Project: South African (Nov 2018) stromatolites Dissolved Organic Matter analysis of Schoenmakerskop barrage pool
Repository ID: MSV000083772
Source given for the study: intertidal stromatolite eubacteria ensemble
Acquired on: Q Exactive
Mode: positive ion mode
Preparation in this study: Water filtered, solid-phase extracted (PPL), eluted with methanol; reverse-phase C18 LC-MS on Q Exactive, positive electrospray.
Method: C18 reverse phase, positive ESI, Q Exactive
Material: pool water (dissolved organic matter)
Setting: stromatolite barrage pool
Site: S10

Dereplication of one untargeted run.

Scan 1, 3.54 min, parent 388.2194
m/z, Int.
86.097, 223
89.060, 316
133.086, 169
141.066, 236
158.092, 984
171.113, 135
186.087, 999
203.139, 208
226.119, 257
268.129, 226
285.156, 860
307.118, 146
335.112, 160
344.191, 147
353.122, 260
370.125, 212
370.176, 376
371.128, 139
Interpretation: Ion C16H30N5O6+, likely [M+H]+ of C16H29N5O6; structure open. Likely class: Polypeptides.
Annotated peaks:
  86.097 C5H12N+
  89.060 C4H9O2+
  133.086 C6H13O3+
  141.066 C6H9N2O2+
  158.092 C6H12N3O2+
  171.113 C8H15N2O2+
  186.087 C7H12N3O3+
  203.139 C9H19N2O3+
  226.119 C10H16N3O3+
  268.129 C12H18N3O4+
  285.156 C12H21N4O4+

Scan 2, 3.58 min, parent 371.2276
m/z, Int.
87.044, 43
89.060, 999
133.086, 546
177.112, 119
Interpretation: The ion is C16H35O9+. Likely class: Organooxygen compounds.
Annotated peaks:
  87.044 C4H7O2+
  89.060 C4H9O2+
  133.086 C6H13O3+
  177.112 C8H17O4+

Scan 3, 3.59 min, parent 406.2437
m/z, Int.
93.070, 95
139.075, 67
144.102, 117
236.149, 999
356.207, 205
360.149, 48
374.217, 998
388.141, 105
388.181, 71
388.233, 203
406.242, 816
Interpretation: Ion formula probably C19H36NO8+. Likely class: Fatty Acyls.
Annotated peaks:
  93.070 C7H9+
  139.075 C8H11O2+
  144.102 C7H14NO2+
  236.149 C10H22NO5+
  356.207 C18H30NO6+
  374.217 C18H32NO7+
  388.233 C19H34NO7+
  406.242 precursor

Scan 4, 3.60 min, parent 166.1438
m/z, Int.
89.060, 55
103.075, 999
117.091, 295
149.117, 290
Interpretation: Ion C7H20NO3+, likely [M+NH4]+ of C7H16O3; structure open.
Annotated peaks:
  89.060 C4H9O2+
  103.075 C5H11O2+
  117.091 C6H13O2+
  149.117 C7H17O3+
Candidates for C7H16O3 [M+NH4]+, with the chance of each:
  1-ethoxy-2-(2-methoxyethoxy)ethane, CCOCCOCCOC 0.07
  1-ethoxy-2,3-dimethoxypropane, CCOCC(COC)OC 0.03
  not listed 0.90

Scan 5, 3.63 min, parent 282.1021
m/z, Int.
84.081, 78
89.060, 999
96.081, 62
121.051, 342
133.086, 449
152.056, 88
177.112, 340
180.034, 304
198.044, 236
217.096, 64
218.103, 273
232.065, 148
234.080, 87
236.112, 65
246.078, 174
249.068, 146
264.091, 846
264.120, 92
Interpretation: Ion C11H16N5O2S+, likely [M+H]+ of C11H15N5O2S; structure open. Likely class: Imidazopyrimidines.
Annotated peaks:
  84.081 C5H10N+
  96.081 C6H10N+
  121.051 C5H5N4+
  152.056 C5H6N5O+
  180.034 C6H6N5S+
  198.044 C6H8N5OS+
  218.103 C10H12N5O+
  232.065 C10H10N5S+
  234.080 C10H12N5S+
  249.068 C10H11N5OS+•
  264.091 C11H14N5OS+
Candidates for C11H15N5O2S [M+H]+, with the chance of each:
  CC(=CCNc1nc(S(C)=O)nc2nc[nH]c12)CO (in silico) 0.16
  not listed 0.84

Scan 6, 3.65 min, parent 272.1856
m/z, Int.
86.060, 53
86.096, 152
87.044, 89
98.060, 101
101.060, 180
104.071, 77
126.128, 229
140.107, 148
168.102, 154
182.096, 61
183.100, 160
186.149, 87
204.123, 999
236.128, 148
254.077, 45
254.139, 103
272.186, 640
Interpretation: Ion formula probably C14H26NO4+.
Annotated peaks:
  86.060 C4H8NO+
  86.096 C5H12N+
  87.044 C4H7O2+
  98.060 C5H8NO+
  101.060 C5H9O2+
  104.071 C4H10NO2+
  126.128 C8H16N+
  140.107 C8H14NO+
  168.102 C9H14NO2+
  186.149 C10H20NO2+
  204.123 C9H18NO4+
  272.186 precursor

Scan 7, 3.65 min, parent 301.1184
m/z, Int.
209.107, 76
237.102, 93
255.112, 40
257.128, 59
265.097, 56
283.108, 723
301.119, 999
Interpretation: Ion C16H17N2O4+, likely [M+H]+ of C16H16N2O4; structure open.
Annotated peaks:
  209.107 C14H13N2+
  237.102 C15H13N2O+
  255.112 C15H15N2O2+
  257.128 C15H17N2O2+
  265.097 C16H13N2O2+
  283.108 C16H15N2O3+
  301.119 precursor
Candidates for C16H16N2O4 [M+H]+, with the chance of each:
  O=C(O)CCc1ccnc(-c2cc(CCC(=O)O)ccn2)c1 0.06
  Nc1ccc(-c2ccc(N)c(CC(=O)O)c2)cc1CC(=O)O 0.04
  not listed 0.90

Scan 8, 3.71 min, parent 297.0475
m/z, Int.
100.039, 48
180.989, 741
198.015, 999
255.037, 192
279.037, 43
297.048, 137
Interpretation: Ion C11H13N4O2S2+, likely [M+H]+ of C11H12N4O2S2; structure open. Likely class: Carboxylic acids and derivatives.
Annotated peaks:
  100.039 C4H6NO2+
  180.989 C7H5N2S2+
  198.015 C7H8N3S2+
  255.037 C9H11N4OS2+
  279.037 C11H11N4OS2+
  297.048 precursor
Candidates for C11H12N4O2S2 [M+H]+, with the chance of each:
  CC(=O)NCC(=O)NCc1nc(-c2nccs2)cs1 (in silico) 0.15
  not listed 0.85

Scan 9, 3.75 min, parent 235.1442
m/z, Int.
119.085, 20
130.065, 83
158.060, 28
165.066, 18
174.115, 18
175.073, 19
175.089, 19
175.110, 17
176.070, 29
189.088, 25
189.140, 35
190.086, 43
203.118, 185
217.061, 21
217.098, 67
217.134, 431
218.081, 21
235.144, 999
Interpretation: The ion is C13H19N2O2+.
Annotated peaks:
  119.085 C9H11+
  130.065 C9H8N+
  158.060 C10H8NO+
  165.066 C8H9N2O2+
  176.070 C10H10NO2+
  190.086 C11H12NO2+
  203.118 C12H15N2O+
  217.134 C13H17N2O+
  235.144 precursor

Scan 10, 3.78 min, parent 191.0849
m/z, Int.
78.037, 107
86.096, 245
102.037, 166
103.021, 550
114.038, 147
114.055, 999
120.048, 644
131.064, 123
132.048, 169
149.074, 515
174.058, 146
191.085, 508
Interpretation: The ion is C7H15N2O2S+. Likely class: Carboxylic acids and derivatives.
Annotated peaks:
  78.037 C2H8NS+
  86.096 C5H12N+
  102.037 C4H8NS+
  103.021 C4H7OS+
  114.038 C5H8NS+
  114.055 C5H8NO2+
  120.048 C4H10NOS+
  131.064 C5H11N2S+
  132.048 C5H10NOS+
  149.074 C5H13N2OS+
  174.058 C7H12NO2S+
  191.085 precursor

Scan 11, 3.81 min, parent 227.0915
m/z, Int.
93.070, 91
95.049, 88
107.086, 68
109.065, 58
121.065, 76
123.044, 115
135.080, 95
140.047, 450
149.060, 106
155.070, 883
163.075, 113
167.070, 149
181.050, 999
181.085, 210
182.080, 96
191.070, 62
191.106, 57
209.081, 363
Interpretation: Ion C11H15O5+, likely [M+H]+ of C11H14O5; structure open. Likely class: Organooxygen compounds.
Annotated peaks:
  93.070 C7H9+
  95.049 C6H7O+
  107.086 C8H11+
  109.065 C7H9O+
  121.065 C8H9O+
  123.044 C7H7O2+
  135.080 C9H11O+
  140.047 C7H8O3+•
  149.060 C9H9O2+
  155.070 C8H11O3+
  163.075 C10H11O2+
  167.070 C9H11O3+
  181.050 C9H9O4+
  181.085 C10H13O3+
  191.070 C11H11O3+
  209.081 C11H13O4+
Candidates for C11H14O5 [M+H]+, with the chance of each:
  COc1cc(C(=O)CCO)cc(OC)c1O 0.40
  not listed 0.60

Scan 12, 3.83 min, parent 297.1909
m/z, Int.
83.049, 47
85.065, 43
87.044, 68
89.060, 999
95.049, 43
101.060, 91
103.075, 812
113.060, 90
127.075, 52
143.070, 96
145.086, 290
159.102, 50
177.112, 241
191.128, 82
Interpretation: Ion C13H29O7+, likely [M+H]+ of C13H28O7; structure open.
Annotated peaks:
  83.049 C5H7O+
  85.065 C5H9O+
  87.044 C4H7O2+
  89.060 C4H9O2+
  95.049 C6H7O+
  101.060 C5H9O2+
  103.075 C5H11O2+
  113.060 C6H9O2+
  127.075 C7H11O2+
  143.070 C7H11O3+
  145.086 C7H13O3+
  159.102 C8H15O3+
  177.112 C8H17O4+
  191.128 C9H19O4+

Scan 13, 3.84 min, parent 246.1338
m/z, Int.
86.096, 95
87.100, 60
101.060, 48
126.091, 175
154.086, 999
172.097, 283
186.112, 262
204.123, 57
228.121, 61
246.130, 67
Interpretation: Ion C11H20NO5+, likely [M+H]+ of C11H19NO5; structure open.
Annotated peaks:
  86.096 C5H12N+
  101.060 C5H9O2+
  126.091 C7H12NO+
  154.086 C8H12NO2+
  172.097 C8H14NO3+
  186.112 C9H16NO3+
  204.123 C9H18NO4+

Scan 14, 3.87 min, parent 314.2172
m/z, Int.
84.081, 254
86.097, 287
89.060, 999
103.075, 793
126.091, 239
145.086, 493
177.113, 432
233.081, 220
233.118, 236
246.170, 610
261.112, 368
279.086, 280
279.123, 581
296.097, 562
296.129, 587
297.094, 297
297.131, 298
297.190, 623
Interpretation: The ion is C13H32NO7+.
Annotated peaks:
  89.060 C4H9O2+
  103.075 C5H11O2+
  145.086 C7H13O3+
  246.170 C12H24NO4+
  297.190 C13H29O7+

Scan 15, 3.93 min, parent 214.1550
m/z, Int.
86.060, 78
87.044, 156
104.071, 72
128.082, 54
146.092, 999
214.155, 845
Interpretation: Ion C10H20N3O2+, likely [M+H]+ of C10H19N3O2; structure open.
Annotated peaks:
  86.060 C4H8NO+
  87.044 C4H7O2+
  104.071 C4H10NO2+
  128.082 C5H10N3O+
  146.092 C5H12N3O2+
  214.155 precursor
Candidates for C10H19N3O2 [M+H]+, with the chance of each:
  CC(C)=CCNC(N)=NCCCC(=O)O 0.21
  N-(3-carboxypropyl)-N-(3-methyl-2-butenyl) guanidine, CC(C)=CCN(CCCC(=O)O)C(=N)N 0.10
  CC(C)=CCOC(=O)CCCN=C(N)N (in silico) 0.06
  not listed 0.63

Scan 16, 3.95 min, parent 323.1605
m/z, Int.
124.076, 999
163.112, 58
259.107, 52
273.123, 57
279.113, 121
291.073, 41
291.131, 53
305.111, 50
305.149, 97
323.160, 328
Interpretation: The ion is C16H23N2O5+.
Annotated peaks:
  124.076 C7H10NO+
  163.112 C11H15O+
  259.107 C14H15N2O3+
  273.123 C15H17N2O3+
  305.149 C16H21N2O4+
  323.160 precursor

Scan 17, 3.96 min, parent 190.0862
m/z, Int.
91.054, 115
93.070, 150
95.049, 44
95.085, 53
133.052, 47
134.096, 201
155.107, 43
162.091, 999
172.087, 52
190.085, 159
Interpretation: The ion is C11H12NO2+.
Annotated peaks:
  91.054 C7H7+
  93.070 C7H9+
  95.049 C6H7O+
  134.096 C9H12N+
  162.091 C10H12NO+
  190.085 precursor

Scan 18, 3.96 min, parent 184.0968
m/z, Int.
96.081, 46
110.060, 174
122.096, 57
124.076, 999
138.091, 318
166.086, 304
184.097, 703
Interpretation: Ion C9H14NO3+, likely [M+H]+ of C9H13NO3; structure open.
Annotated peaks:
  96.081 C6H10N+
  110.060 C6H8NO+
  122.096 C8H12N+
  124.076 C7H10NO+
  138.091 C8H12NO+
  166.086 C9H12NO2+
  184.097 precursor
Candidates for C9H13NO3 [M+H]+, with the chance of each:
  CC1(C)OC(=O)C2C(=O)NCCC21 0.07
  O=C(O)CC12CCCN1C(=O)CC2 (in silico) 0.04
  not listed 0.89

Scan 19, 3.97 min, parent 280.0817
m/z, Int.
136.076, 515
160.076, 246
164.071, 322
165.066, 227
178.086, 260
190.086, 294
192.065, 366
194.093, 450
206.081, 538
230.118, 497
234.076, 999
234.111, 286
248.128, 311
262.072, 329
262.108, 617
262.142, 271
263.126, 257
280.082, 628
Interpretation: The ion is C13H14NO6+.
Annotated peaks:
  136.076 C8H10NO+
  160.076 C10H10NO+
  164.071 C9H10NO2+
  178.086 C10H12NO2+
  190.086 C11H12NO2+
  192.065 C10H10NO3+
  194.093 C11H14O3+•
  206.081 C11H12NO3+
  234.076 C12H12NO4+
  280.082 precursor

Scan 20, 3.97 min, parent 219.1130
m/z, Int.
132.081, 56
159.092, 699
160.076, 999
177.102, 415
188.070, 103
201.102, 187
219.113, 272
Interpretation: Ion C12H15N2O2+, likely [M+H]+ of C12H14N2O2; structure open. Likely class: Indoles and derivatives.
Annotated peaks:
  132.081 C9H10N+
  159.092 C10H11N2+
  160.076 C10H10NO+
  177.102 C10H13N2O+
  188.070 C11H10NO2+
  201.102 C12H13N2O+
  219.113 precursor
Candidates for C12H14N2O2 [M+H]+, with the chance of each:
  N-Acetylserotonin, CC(=O)NCCc1c[nH]c2ccc(O)cc12 0.11
  3a-acetoxyl-1,2,3,3a,8,8a-hexahydropyrrolo-[2,3-b]indol, CC(=O)OC12CCNC1Nc1ccccc12 0.03
  not listed 0.86

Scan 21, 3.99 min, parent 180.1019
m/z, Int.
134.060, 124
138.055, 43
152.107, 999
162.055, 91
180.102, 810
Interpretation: [M+H]+ of C10H13NO2: fusaric acid, CCCCc1ccc(C(=O)O)nc1. Likely class: Pyridines and derivatives.
Annotated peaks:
  134.060 C8H8NO+
  138.055 C7H8NO2+
  152.107 C9H14NO+
  180.102 precursor
Candidates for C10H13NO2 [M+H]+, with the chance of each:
  fusaric acid, CCCCc1ccc(C(=O)O)nc1 0.95
  not listed 0.05

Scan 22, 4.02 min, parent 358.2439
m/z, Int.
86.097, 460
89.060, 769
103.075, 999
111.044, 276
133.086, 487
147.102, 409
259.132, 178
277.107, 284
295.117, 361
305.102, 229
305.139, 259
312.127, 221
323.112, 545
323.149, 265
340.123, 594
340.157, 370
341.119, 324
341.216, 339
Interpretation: The ion is C15H36NO8+.
Annotated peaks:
  89.060 C4H9O2+
  103.075 C5H11O2+
  111.044 C6H7O2+
  133.086 C6H13O3+
  147.102 C7H15O3+
  341.216 C15H33O8+

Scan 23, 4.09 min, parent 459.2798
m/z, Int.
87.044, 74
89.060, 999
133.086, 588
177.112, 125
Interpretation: The ion is C20H43O11+. Likely class: Organooxygen compounds.
Annotated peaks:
  87.044 C4H7O2+
  89.060 C4H9O2+
  133.086 C6H13O3+
  177.112 C8H17O4+

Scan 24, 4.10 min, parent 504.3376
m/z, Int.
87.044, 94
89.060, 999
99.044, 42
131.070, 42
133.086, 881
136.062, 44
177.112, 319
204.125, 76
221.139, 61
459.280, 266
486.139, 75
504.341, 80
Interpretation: Ion C22H50NO11+, likely [M+NH4]+ of C22H46O11; structure open. Likely class: Organooxygen compounds.
Annotated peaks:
  87.044 C4H7O2+
  89.060 C4H9O2+
  99.044 C5H7O2+
  131.070 C6H11O3+
  133.086 C6H13O3+
  177.112 C8H17O4+
  221.139 C10H21O5+
  459.280 C20H43O11+
  504.341 precursor
Candidates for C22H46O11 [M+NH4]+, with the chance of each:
  CCOCCOCCOCCOCCOCCOCCOCCOCCOCCOCCO 0.57
  OCCOCCOCCOCCOCCCCOCCOCCOCCOCCOCCO 0.03
  not listed 0.40

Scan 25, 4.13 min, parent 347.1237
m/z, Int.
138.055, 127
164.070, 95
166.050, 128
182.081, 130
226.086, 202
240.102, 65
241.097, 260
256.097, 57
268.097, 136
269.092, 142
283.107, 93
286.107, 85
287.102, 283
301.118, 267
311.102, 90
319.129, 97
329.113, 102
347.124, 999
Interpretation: Ion C17H19N2O6+, likely [M+H]+ of C17H18N2O6; structure open.
Annotated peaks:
  138.055 C7H8NO2+
  164.070 C9H10NO2+
  166.050 C8H8NO3+
  182.081 C9H12NO3+
  226.086 C14H12NO2+
  240.102 C15H14NO2+
  241.097 C14H13N2O2+
  256.097 C15H14NO3+
  268.097 C16H14NO3+
  269.092 C15H13N2O3+
  283.107 C16H15N2O3+
  286.107 C16H16NO4+
  287.102 C15H15N2O4+
  301.118 C16H17N2O4+
  311.102 C17H15N2O4+
  319.129 C16H19N2O5+
  329.113 C17H17N2O5+
  347.124 precursor

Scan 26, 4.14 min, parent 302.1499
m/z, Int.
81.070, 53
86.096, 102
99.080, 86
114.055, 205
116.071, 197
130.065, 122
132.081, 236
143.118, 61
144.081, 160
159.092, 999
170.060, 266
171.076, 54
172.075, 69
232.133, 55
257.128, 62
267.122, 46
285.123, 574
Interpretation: C16H19N3O3, [M+H]+: trp-pro or an isomer (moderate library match). NC(Cc1c[nH]c2ccccc12)C(=O)N1CCCC1C(=O)O. Belongs to Organic acids and derivatives / Carboxylic acids and derivatives.
Annotated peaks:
  132.081 C9H10N+
  144.081 C10H10N+
  159.092 C10H11N2+
  170.060 C11H8NO+
  257.128 C15H17N2O2+
  285.123 C16H17N2O3+

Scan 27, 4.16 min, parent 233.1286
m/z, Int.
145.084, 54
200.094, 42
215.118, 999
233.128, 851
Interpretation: Ion C13H17N2O2+, likely [M+H]+ of C13H16N2O2; structure open.
Annotated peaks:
  215.118 C13H15N2O+
  233.128 precursor

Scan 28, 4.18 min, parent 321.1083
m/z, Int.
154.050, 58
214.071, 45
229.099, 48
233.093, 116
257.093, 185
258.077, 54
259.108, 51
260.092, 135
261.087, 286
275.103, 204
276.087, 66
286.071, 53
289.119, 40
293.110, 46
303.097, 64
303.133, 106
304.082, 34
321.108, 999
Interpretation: The ion is C15H17N2O6+.
Annotated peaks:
  154.050 C7H8NO3+
  214.071 C9H12NO5+
  233.093 C12H13N2O3+
  257.093 C14H13N2O3+
  258.077 C14H12NO4+
  259.108 C14H15N2O3+
  260.092 C14H14NO4+
  261.087 C13H13N2O4+
  275.103 C14H15N2O4+
  276.087 C14H14NO5+
  286.071 C15H12NO5+
  303.097 C15H15N2O5+
  304.082 C15H14NO6+
  321.108 precursor

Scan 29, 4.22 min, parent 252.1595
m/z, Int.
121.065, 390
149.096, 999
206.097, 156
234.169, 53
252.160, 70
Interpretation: The ion is C14H22NO3+.
Annotated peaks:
  121.065 C8H9O+
  149.096 C10H13O+
  252.160 precursor
